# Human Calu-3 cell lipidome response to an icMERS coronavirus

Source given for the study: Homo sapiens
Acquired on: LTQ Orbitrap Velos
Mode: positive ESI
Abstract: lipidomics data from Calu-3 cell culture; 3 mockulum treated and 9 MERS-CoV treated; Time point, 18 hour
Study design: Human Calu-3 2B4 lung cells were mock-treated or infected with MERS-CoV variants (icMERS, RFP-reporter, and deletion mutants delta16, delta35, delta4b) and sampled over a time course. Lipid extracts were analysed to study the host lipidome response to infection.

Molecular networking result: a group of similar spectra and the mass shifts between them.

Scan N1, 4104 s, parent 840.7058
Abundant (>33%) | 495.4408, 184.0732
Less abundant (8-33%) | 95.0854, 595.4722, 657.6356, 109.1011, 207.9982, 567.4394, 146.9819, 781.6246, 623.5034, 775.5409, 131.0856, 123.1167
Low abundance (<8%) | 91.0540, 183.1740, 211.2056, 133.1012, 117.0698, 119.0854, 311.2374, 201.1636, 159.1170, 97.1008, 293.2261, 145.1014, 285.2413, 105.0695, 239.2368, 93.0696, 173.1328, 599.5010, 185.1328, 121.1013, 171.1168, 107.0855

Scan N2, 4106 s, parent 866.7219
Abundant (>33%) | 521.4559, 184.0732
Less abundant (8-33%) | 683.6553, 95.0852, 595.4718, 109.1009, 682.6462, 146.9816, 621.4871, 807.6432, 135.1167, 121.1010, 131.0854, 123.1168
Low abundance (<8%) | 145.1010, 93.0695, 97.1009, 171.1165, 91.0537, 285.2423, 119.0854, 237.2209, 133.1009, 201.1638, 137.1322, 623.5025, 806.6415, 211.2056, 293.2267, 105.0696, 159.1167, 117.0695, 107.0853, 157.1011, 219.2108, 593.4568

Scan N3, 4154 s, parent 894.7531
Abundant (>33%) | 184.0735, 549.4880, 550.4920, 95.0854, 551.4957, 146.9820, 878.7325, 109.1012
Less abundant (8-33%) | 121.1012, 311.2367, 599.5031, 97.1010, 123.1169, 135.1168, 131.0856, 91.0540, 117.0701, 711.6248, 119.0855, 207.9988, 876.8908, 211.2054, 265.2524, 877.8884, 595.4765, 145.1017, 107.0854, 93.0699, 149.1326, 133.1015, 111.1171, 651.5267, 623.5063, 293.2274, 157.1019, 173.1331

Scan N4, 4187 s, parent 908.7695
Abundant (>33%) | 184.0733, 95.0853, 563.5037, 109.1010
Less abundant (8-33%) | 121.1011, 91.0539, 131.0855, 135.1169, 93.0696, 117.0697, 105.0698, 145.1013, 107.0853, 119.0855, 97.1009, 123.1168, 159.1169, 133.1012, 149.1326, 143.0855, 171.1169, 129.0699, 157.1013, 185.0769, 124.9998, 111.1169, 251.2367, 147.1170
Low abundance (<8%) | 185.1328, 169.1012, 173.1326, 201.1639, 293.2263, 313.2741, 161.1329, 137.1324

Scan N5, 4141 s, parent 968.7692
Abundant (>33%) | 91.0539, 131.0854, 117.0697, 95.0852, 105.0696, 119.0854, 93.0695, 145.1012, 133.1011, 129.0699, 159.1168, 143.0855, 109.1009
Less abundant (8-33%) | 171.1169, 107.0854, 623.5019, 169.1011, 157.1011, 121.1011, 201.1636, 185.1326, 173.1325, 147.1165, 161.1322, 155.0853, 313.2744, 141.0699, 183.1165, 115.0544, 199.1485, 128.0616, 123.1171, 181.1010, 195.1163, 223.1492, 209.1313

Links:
N5 vs N4: delta m/z 59.9998, +C5
N4 vs N2: delta m/z 42.0476, +C3H6
N2 vs N1: delta m/z 26.0161, +C2H2
N3 vs N2: delta m/z 28.0312, +C2H4

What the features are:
N5: C63H98O6, seen as [M+NH4]+: TG 60:12. (triacylglycerol)
N4: Fragments: 563.5037 C36H67O4+, 121.1011 C9H13+, 109.1010 C8H13+, 95.0853 C7H11+. Formula C58H98O6 ([M+NH4]+), rings plus double bonds: 10. No structure assigned.
N2: Level 3: TG 52:7 | C55H92O6 | [M+NH4]+.
N1: Assigned ions: 657.6356 C48H81+, 595.4722 C39H63O4+, 495.4408 C31H59O4+, 95.0854 C7H11+. Level 3: TG 50:6 | C53H90O6 | [M+NH4]+.
N3: Level 3: TG 54:7 | C57H96O6 | [M+NH4]+.
